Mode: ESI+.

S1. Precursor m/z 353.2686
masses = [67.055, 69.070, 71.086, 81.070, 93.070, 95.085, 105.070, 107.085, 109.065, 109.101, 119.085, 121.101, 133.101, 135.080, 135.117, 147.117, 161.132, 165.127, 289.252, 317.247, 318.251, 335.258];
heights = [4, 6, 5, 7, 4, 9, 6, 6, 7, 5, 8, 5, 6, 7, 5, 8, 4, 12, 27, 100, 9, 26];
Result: Peaks explained: 335.258 C21H35O3+, 317.247 C21H33O2+, 289.252 C20H33O+, 165.127 C11H17O+. Likely formula C21H36O4 ([M+H]+, ion C21H37O4+). Confidence 0.90. It comes off at 4.0 min.

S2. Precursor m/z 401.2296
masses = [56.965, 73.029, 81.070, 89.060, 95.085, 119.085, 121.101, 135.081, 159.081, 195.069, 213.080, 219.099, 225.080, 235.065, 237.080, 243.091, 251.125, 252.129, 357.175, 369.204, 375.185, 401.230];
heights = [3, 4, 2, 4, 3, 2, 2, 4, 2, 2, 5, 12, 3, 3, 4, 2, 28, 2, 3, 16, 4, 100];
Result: Assigned ions: 369.204 C21H30NaO4+, 251.125 C12H20NaO4+. Likely formula C22H34O5 ([M+Na]+, ion C22H34NaO5+). Confidence 0.91. It comes off at 4.0 min.

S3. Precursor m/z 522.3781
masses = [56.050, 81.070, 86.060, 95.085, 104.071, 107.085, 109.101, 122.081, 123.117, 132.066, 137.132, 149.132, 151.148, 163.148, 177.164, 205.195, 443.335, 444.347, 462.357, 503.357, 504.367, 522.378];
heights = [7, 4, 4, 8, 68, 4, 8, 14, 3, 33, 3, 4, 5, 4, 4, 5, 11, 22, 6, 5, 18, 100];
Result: Likely formula C30H51NO6 ([M+H]+, ion C30H52NO6+). Confidence 0.82. It comes off at 4.0 min.

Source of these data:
Source given for the study: environmental samples
Instrument: Q Exactive
Study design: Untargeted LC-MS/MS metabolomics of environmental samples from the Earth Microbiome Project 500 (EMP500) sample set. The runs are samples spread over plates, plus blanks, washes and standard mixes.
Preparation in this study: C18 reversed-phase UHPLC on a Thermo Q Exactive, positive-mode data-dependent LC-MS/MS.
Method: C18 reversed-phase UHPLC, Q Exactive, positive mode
Dataset: EMP 500 Metabolomics
